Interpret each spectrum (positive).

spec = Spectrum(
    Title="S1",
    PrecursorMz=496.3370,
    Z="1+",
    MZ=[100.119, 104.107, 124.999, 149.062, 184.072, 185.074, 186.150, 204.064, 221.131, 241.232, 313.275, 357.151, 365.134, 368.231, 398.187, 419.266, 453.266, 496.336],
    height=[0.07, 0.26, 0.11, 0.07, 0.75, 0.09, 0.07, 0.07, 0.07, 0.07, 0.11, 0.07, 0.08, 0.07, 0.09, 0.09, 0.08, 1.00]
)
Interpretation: [M+H]+ of LPC 16:0, C24H50NO7P (rule-based lipid annotation). Branching and the place of the chain on the backbone are not determined. Retention time: 5.8 min.
Assigned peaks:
  104.107 C5H14NO+
  124.999 C2H6O4P+
  184.072 C9H12O4+•
  186.150 C10H20NO2+
  204.064 C4H15NO6P+
  313.275 C19H37O3+ loss of C5H14NO4P
  496.336 precursor

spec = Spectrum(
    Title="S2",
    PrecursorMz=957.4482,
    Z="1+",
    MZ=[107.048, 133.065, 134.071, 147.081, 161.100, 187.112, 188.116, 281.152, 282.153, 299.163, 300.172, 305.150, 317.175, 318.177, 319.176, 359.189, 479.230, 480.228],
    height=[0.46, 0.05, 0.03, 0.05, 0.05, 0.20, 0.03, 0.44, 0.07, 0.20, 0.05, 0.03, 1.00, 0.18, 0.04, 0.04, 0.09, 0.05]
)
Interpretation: The ion is C50H69O18+. Retention time: 3.0 min.
Candidates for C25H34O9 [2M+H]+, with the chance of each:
  OCC1OC(OC(CCc2ccc(O)cc2)CC(O)CCc2ccc(O)cc2)C(O)C(O)C1O, p=0.30
  not listed, p=0.70
Assigned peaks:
  107.048 C7H7O+
  133.065 C9H9O+
  147.081 C10H11O+
  187.112 C13H15O+
  281.152 C19H21O2+
  299.163 C19H23O3+
  317.175 C19H25O4+
  479.230 C25H35O9+

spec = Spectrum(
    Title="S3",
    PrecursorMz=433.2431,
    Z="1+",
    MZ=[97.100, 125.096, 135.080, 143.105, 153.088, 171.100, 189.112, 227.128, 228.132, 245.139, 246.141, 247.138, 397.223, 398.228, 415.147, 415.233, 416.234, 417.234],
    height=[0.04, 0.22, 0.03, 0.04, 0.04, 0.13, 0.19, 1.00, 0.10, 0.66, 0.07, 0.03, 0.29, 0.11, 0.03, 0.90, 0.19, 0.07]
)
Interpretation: Ion formula probably C21H37O9+. Retention time: 4.2 min.
Assigned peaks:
  125.096 C8H13O+
  171.100 C9H15O3+
  189.112 C9H17O4+
  227.128 C12H19O4+
  245.139 C12H21O5+ loss of C9H16O4
  397.223 C21H33O7+ loss of 2 H2O
  415.233 C21H35O8+ loss of H2O

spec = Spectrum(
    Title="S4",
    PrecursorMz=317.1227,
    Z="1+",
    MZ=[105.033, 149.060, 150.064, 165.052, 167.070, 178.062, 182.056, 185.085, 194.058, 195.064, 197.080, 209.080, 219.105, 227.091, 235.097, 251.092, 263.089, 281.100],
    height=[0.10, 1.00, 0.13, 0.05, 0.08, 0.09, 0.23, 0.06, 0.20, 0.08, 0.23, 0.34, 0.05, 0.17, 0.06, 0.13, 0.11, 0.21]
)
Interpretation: The ion is C14H21O8+. May be an in-source fragment. Retention time: 2.0 min.
Assigned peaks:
  105.033 C7H5O+
  149.060 C9H9O2+ loss of C5H12O6
  167.070 C9H11O3+ loss of C5H10O5
  182.056 C9H10O4+•
  194.058 C10H10O4+•
  197.080 C10H13O4+ loss of C4H8O4
  209.080 C11H13O4+ loss of C3H8O4
  227.091 C11H15O5+ loss of C3H6O3
  235.097 C13H15O4+ loss of CH6O4
  251.092 C13H15O5+ loss of CH6O3
  281.100 C14H17O6+ loss of 2 H2O

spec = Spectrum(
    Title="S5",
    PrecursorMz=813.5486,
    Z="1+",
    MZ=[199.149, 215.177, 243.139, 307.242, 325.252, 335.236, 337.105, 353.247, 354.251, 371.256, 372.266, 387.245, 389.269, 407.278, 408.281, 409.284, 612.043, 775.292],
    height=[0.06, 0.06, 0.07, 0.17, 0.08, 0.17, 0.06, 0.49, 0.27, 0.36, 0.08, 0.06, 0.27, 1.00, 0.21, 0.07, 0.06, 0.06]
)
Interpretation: Ion formula probably C48H77O10+. Retention time: 4.2 min.
Assigned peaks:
  199.149 C15H19+
  243.139 C16H19O2+
  307.242 C23H31+
  325.252 C23H33O+
  335.236 C24H31O+
  337.105 C20H17O5+
  353.247 C24H33O2+
  371.256 C24H35O3+
  389.269 C24H37O4+
  407.278 C24H39O5+

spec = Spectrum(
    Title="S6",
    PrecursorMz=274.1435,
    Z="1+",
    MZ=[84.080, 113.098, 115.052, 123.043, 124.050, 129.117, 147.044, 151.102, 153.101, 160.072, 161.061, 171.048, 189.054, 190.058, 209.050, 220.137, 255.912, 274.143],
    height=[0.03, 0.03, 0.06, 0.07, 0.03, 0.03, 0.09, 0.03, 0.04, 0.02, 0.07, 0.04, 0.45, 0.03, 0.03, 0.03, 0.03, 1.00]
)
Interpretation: The ion is C16H20NO3+. Retention time: 3.7 min.
Assigned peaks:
  147.044 C9H7O2+ loss of C7H13NO
  189.054 C11H9O3+ loss of C5H11N
  274.143 precursor

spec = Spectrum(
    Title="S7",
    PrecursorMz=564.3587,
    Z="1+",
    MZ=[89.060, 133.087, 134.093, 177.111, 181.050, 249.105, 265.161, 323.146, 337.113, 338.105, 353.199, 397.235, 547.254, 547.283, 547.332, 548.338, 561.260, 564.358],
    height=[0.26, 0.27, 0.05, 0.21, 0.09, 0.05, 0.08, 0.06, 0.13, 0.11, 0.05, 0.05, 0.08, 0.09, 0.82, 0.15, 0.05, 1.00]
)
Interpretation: C24H50O13, seen as [M+NH4]+; assigned to dodecaethylene glycol, OCCOCCOCCOCCOCCOCCOCCOCCOCCOCCOCCOCCO. Retention time: 2.7 min.
Candidates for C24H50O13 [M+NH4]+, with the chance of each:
  dodecaethylene glycol, OCCOCCOCCOCCOCCOCCOCCOCCOCCOCCOCCOCCO, p=0.92
  not listed, p=0.08
Assigned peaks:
  89.060 C4H9O2+ from *CCOCCO
  177.111 C8H17O4+ from *CCOCCOCCOCCO
  547.332 C24H51O13+ loss of NH3
  564.358 precursor

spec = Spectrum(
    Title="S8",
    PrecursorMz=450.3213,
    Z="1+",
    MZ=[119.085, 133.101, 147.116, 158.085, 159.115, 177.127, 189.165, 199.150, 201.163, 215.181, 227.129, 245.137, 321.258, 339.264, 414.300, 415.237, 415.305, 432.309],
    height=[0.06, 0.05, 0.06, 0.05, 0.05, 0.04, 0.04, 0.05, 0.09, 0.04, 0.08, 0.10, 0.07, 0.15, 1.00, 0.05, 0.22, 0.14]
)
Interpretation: Tentative: Glycoursodeoxycholic acid (C26H43NO5, [M+H]+), CC(CCC(=O)NCC(=O)O)C1CCC2C3C(O)CC4CC(O)CCC4(C)C3CCC12C, or a close isomer. The isomer glycodeoxycholic acid (CC(CCC(=O)NCC(=O)O)C1CCC2C3CCC4CC(O)CCC4(C)C3CC(O)C12C) fits about as well. (Lipids and lipid-like molecules / Steroids and steroid derivatives). Retention time: 4.1 min.
Assigned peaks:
  147.116 C11H15+
  177.127 C12H17O+
  201.163 C15H21+
  321.258 C24H33+ loss of C2H11NO5
  414.300 C26H40NO3+ loss of 2 H2O
  432.309 C26H42NO4+ loss of H2O

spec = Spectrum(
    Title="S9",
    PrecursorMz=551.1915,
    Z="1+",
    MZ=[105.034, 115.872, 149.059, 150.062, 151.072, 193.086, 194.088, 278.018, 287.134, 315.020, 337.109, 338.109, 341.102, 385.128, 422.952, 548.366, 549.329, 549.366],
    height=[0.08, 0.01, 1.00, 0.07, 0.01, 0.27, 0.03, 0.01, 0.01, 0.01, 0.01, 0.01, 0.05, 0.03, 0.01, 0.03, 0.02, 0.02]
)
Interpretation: Ion C30H31O10+, likely [M+H]+ of C30H30O10; structure open. Class: Benzene and substituted derivatives. Retention time: 5.9 min.
Candidates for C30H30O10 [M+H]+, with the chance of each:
  O=C(OCCOCCOC(=O)c1ccccc1C(=O)OCCOCCOC(=O)c1ccccc1)c1ccccc1 (in silico), p=0.22
  not listed, p=0.78
Assigned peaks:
  105.034 C7H5O+
  149.059 C9H9O2+
  193.086 C11H13O3+
  341.102 C19H17O6+

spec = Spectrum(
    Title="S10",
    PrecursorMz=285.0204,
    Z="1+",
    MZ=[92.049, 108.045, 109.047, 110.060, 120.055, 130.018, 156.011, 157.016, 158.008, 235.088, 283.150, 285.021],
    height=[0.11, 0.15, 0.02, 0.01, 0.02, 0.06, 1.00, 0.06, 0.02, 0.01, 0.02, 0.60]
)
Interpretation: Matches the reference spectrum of Sulfachloropyridazine. Formula C10H9ClN4O2S, ion [M+H]+, structure Nc1ccc(S(=O)(=O)Nc2ccc(Cl)nn2)cc1. Could also be Sulfaclozine (Nc1ccc(S(=O)(=O)Nc2cncc(Cl)n2)cc1). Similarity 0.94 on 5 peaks. Retention time: 2.5 min.
Assigned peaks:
  92.049 C6H6N+ loss of C4H4ClN3O2S
  108.045 C6H6NO+ loss of C4H4ClN3OS
  110.060 C6H8NO+ loss of C4H2ClN3OS
  156.011 C6H6NO2S+ loss of C4H4ClN3
  285.021 precursor

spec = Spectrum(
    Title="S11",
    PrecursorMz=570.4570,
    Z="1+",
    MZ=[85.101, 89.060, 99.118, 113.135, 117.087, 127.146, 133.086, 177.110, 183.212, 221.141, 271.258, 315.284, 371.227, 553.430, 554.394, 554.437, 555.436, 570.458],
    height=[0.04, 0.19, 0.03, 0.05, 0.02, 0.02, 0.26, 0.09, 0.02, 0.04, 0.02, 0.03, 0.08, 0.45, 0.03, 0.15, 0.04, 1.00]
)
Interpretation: Ion C29H64NO9+, likely [M+NH4]+ of C29H60O9; structure open. Retention time: 6.5 min.
Candidates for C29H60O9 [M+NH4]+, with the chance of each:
  CCCCCCCCCCCCCOCCOCCOCCOCCOCCOCCOCCOCCO, p=0.33
  CC(C)CCCCCCCCCCOCCOCCOCCOCCOCCOCCOCCOCCO, p=0.07
  not listed, p=0.60
Assigned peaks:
  85.101 C6H13+
  89.060 C4H9O2+
  133.086 C6H13O3+
  371.227 C16H35O9+ loss of C13H29N
  553.430 C29H61O9+ loss of NH3
  570.458 precursor

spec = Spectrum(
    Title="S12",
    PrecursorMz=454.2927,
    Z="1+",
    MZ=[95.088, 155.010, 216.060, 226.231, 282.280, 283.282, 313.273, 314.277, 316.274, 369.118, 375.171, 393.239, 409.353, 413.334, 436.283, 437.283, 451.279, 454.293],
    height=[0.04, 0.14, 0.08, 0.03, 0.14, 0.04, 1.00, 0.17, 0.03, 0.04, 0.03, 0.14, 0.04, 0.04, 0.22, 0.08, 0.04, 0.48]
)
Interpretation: lysophosphatidylethanolamine; LPE 16:0; C21H44NO7P; [M+H]+. Retention time: 5.7 min.
Assigned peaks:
  155.010 C3H8O5P+
  282.280 C18H36NO+ loss of C3H9O6P
  313.273 C19H37O3+ loss of C2H8NO4P
  393.239 C19H38O6P+ loss of C2H7NO
  436.283 C21H43NO6P+ loss of H2O
  454.293 precursor

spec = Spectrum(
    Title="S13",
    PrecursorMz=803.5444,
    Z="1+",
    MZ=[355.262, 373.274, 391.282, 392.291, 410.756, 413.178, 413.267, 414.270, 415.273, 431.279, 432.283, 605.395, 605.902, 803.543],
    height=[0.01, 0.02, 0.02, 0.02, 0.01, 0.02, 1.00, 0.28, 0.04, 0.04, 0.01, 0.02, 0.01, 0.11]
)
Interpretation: The ion is C48H76NaO8+. Retention time: 4.9 min.

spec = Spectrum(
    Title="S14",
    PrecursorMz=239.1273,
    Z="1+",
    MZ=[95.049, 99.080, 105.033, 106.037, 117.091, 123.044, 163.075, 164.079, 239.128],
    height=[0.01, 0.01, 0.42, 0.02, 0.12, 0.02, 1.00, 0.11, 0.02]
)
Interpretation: Ion C13H19O4+, likely [M+H]+ of C13H18O4; structure open. Class: Benzene and substituted derivatives. Retention time: 4.0 min.
Candidates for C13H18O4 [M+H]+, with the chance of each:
  1-(2-hydroxypropoxy)propan-2-yl benzoate, CC(O)COCC(C)OC(=O)c1ccccc1, p=0.30
  3-(3-hydroxypropoxy)propyl benzoate, O=C(OCCCOCCCO)c1ccccc1, p=0.12
  2-(2-hydroxypropoxy)propyl benzoate, CC(O)COC(C)COC(=O)c1ccccc1, p=0.06
  1-(1-hydroxypropan-2-yloxy)propan-2-yl benzoate, CC(CO)OCC(C)OC(=O)c1ccccc1, p=0.06
  2-(1-hydroxypropan-2-yloxy)propyl benzoate, CC(CO)OC(C)COC(=O)c1ccccc1, p=0.03
  not listed, p=0.43
Assigned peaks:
  105.033 C7H5O+ loss of C6H14O3
  117.091 C6H13O2+ loss of C7H6O2
  163.075 C10H11O2+ loss of C3H8O2
  239.128 precursor

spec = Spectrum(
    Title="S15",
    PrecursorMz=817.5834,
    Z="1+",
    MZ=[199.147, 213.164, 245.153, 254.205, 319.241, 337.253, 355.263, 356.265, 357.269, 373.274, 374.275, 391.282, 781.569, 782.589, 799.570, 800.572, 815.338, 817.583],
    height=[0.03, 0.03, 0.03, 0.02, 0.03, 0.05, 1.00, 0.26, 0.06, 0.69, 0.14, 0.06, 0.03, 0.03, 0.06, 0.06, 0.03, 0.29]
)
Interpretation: The ion is C48H81O10+. Retention time: 4.5 min.
Candidates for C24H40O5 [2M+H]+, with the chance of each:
  cholic acid, CC(CCC(=O)O)C1CCC2C3C(O)CC4CC(O)CCC4(C)C3CC(O)C12C, p=0.30
  not listed, p=0.70
Assigned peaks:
  337.253 C24H33O+
  355.263 C24H35O2+
  373.274 C24H37O3+
  391.282 C24H39O4+
  799.570 C48H79O9+ loss of H2O
  817.583 precursor

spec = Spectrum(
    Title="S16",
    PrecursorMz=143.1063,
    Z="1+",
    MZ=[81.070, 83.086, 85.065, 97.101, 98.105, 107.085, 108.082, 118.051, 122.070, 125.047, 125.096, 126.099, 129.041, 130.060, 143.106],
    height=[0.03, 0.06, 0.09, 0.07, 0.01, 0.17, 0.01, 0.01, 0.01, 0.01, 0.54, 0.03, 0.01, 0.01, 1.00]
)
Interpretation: The ion is C8H15O2+. Class: Lactones. Retention time: 0.9 min.
Assigned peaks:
  81.070 C6H9+ loss of C2H6O2
  83.086 C6H11+ loss of C2H4O2
  85.065 C5H9O+ loss of C3H6O
  97.101 C7H13+ loss of CH2O2
  107.085 C8H11+ loss of 2 H2O
  125.096 C8H13O+ loss of H2O
  143.106 precursor

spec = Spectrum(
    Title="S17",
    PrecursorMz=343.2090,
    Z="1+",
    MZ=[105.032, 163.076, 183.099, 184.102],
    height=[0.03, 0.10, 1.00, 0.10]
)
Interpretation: The ion is C16H32NaO6+. Retention time: 1.0 min.
Assigned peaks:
  163.076 C10H11O2+ loss of C6H21NaO4
  183.099 C8H16NaO3+ loss of C8H16O3

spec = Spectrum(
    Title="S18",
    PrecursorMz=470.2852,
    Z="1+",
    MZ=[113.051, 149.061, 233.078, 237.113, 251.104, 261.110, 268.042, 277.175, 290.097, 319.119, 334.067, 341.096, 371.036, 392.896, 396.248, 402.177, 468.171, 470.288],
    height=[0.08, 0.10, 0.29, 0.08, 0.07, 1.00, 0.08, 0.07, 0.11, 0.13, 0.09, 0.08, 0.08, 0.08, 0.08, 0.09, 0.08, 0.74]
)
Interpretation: The ion is C26H41NNaO5+. Another ion of the same compound would help confirm this. Retention time: 4.4 min.
Assigned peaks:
  233.078 C11H14NaO4+
  251.104 C15H16NaO2+
  261.110 C13H18NaO4+
  396.248 C23H35NNaO3+ loss of C3H6O2
  470.288 precursor

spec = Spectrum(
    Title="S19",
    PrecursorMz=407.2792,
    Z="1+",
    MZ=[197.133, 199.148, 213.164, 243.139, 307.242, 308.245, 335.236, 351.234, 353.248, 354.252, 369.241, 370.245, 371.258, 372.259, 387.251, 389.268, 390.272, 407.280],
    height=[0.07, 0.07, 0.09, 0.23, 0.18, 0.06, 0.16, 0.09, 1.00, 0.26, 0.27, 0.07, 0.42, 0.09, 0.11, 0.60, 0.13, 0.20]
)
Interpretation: Tentative: 3-alpha-7-beta-12-keto (C24H38O5, [M+H]+), CC(CCC(=O)O)C1CCC2C3C(O)CC4CC(O)CCC4(C)C3CC(=O)C12C, or a close isomer. Alternative with the same formula: 7-Ketodeoxycholic acid (CC(CCC(=O)O)C1CCC2C3C(=O)CC4CC(O)CCC4(C)C3CC(O)C12C). Retention time: 4.2 min.
Assigned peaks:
  197.133 C15H17+
  199.148 C15H19+
  213.164 C16H21+ loss of C8H18O5
  307.242 C23H31+ loss of CH8O5
  353.248 C24H33O2+ loss of 3 H2O
  371.258 C24H35O3+ loss of 2 H2O
  389.268 C24H37O4+ loss of H2O
  407.280 precursor

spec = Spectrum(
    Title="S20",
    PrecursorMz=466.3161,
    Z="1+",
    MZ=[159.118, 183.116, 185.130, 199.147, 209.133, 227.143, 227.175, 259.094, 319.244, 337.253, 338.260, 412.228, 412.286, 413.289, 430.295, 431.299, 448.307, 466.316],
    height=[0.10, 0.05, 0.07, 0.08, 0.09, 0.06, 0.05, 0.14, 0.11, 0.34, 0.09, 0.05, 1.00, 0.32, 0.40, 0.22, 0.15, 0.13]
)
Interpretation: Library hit: glycocholic acid; C26H43NO6; [M+H]+; C(=O)(CCC(C)C1CCC2C3C(O)CC4CC(O)CCC4(C)C3CC(O)C12C)NCC(=O)O. Retention time: 4.1 min.
Assigned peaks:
  183.116 C14H15+
  199.147 C15H19+
  209.133 C16H17+
  227.143 C16H19O+
  337.253 C24H33O+ loss of C2H11NO5
  412.286 C26H38NO3+ loss of 3 H2O
  430.295 C26H40NO4+ loss of 2 H2O
  448.307 C26H42NO5+ loss of H2O
  466.316 precursor

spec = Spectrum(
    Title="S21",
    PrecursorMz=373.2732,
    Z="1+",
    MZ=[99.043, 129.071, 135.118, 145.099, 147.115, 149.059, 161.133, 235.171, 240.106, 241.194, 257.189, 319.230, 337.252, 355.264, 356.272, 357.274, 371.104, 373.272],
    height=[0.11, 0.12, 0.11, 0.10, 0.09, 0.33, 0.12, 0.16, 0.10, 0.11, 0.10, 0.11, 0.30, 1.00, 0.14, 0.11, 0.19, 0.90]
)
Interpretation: The ion is C24H37O3+. Retention time: 3.6 min.
Assigned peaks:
  99.043 C5H7O2+
  149.059 C9H9O2+
  241.194 C18H25+ loss of C6H12O3
  257.189 C18H25O+ loss of C6H12O2
  337.252 C24H33O+ loss of 2 H2O
  355.264 C24H35O2+ loss of H2O
  356.272 C24H36O2+•
  373.272 precursor

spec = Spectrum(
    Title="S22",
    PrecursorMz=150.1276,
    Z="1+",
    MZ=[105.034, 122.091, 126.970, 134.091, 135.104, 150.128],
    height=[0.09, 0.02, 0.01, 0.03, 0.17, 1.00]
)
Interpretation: The ion is C10H16N+. Retention time: 4.8 min.
Assigned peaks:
  135.104 C9H13N+•
  150.128 precursor

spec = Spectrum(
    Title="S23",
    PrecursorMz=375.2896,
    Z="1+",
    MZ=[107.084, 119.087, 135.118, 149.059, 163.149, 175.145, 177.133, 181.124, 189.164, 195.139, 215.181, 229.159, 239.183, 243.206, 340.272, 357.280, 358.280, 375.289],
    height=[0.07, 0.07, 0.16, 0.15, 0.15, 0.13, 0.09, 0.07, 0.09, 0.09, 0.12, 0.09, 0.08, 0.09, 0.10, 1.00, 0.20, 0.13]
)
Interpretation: The ion is C24H39O3+. Class: Steroids and steroid derivatives. Retention time: 4.7 min.
Assigned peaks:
  149.059 C9H9O2+
  189.164 C14H21+ loss of C10H18O3
  229.159 C16H21O+ loss of C8H18O2
  357.280 C24H37O2+ loss of H2O
  375.289 precursor

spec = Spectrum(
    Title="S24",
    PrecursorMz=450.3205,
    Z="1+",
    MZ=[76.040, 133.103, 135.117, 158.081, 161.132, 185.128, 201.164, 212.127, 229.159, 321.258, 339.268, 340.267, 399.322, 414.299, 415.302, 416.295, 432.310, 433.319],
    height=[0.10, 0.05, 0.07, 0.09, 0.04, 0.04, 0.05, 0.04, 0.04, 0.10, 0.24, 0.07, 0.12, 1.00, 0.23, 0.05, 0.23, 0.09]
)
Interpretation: Tentative: Glycoursodeoxycholic acid (C26H43NO5, [M+H]+), CC(CCC(=O)NCC(=O)O)C1CCC2C3C(O)CC4CC(O)CCC4(C)C3CCC12C, or a close isomer. The isomer Glycohyodeoxycholic acid (CC(CCC(=O)NCC(=O)O)C1CCC2C3CC(O)C4CC(O)CCC4(C)C3CCC12C) fits about as well. Retention time: 4.6 min.
Assigned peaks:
  135.117 C10H15+
  158.081 C7H12NO3+
  161.132 C12H17+
  201.164 C15H21+
  212.127 C11H18NO3+
  229.159 C16H21O+
  321.258 C24H33+ loss of C2H11NO5
  339.268 C24H35O+ loss of C2H9NO4
  414.299 C26H40NO3+ loss of 2 H2O
  432.310 C26H42NO4+ loss of H2O

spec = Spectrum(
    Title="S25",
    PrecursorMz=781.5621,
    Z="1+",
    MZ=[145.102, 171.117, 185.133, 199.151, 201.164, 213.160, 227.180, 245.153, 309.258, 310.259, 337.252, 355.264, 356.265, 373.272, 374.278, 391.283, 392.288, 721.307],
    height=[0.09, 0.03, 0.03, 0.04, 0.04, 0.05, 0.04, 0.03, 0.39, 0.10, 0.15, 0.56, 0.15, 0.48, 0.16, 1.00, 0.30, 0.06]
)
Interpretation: The ion is C48H77O8+. Retention time: 4.9 min.
Assigned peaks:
  309.258 C23H33+
  337.252 C24H33O+
  355.264 C24H35O2+
  373.272 C24H37O3+
  391.283 C24H39O4+

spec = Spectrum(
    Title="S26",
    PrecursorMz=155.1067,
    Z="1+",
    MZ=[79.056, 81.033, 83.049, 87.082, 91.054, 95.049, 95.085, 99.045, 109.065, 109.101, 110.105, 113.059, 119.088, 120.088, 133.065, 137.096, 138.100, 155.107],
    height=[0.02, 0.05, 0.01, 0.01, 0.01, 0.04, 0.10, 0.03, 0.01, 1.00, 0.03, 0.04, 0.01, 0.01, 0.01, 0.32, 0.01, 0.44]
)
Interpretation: Ion C9H15O2+, likely [M+H]+ of C9H14O2; structure open. Retention time: 4.2 min.
Candidates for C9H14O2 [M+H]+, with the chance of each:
  2-nonen-4-olide, CCCCCC1C=CC(=O)O1, p=0.43
  2-butan-2-yl-2,3-dihydropyran-6-one, CCC(C)C1CC=CC(=O)O1, p=0.05
  2-butyl-3-methyl-2H-furan-5-one, CCCCC1OC(=O)C=C1C, p=0.03
  not listed, p=0.49
Assigned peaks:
  81.033 C5H5O+ loss of C4H10O
  95.085 C7H11+ loss of C2H4O2
  109.101 C8H13+ loss of CH2O2
  137.096 C9H13O+ loss of H2O
  155.107 precursor

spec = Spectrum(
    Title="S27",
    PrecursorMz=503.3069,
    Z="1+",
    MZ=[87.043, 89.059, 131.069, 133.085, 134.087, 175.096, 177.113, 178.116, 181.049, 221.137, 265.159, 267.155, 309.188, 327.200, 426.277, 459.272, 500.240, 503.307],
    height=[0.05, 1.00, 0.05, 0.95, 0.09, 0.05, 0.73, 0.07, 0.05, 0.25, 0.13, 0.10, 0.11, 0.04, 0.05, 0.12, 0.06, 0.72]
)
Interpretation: Tentative: undecaethylene glycol (C22H46O12, [M+H]+), OCCOCCOCCOCCOCCOCCOCCOCCOCCOCCOCCO, or a close isomer. (Organic oxygen compounds > Organooxygen compounds). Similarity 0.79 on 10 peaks. Retention time: 2.6 min.
Assigned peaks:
  87.043 C4H7O2+
  89.059 C4H9O2+
  131.069 C6H11O3+
  133.085 C6H13O3+
  175.096 C8H15O4+
  177.113 C8H17O4+
  327.200 C14H31O8+ loss of C8H16O4
  503.307 precursor

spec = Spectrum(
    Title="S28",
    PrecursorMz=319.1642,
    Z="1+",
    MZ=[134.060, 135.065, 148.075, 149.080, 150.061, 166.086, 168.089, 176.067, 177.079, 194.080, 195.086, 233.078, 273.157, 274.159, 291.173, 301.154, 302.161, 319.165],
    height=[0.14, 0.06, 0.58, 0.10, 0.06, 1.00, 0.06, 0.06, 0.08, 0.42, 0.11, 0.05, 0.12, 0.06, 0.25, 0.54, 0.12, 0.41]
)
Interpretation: Ion C17H23N2O4+, likely [M+H]+ of C17H22N2O4; structure open. Retention time: 3.2 min.
Assigned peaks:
  134.060 C8H8NO+ loss of C9H15NO3
  148.075 C9H10NO+ loss of C8H13NO3
  166.086 C9H12NO2+ loss of C8H11NO2
  194.080 C10H12NO3+ loss of C7H11NO
  301.154 C17H21N2O3+ loss of H2O
  302.161 C17H22N2O3+•
  319.165 precursor

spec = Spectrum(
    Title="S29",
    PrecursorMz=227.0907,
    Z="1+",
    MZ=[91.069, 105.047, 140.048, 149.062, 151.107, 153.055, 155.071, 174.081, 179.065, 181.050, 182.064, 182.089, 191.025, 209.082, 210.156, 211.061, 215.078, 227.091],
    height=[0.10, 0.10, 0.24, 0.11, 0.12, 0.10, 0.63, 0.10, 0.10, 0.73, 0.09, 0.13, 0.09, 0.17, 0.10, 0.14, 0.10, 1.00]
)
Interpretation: The ion is C11H15O5+. Retention time: 2.2 min.
Candidates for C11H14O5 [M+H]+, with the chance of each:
  COc1cc(C(=O)CCO)cc(OC)c1O, p=0.31
  3,5-dimethoxy-4-ethoxybenzoic acid, CCOc1c(OC)cc(C(=O)O)cc1OC, p=0.03
  not listed, p=0.66
Assigned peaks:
  153.055 C8H9O3+ loss of C3H6O2
  155.071 C8H11O3+ loss of C3H4O2
  181.050 C9H9O4+ loss of C2H6O
  211.061 C10H11O5+ loss of CH4
  227.091 precursor

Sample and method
Organism or sample type: Homo sapiens
Mass spectrometer: maXis
Material: feces
Title: Danone fermentation study
Keywords: fecal, fermentation, fermented foods
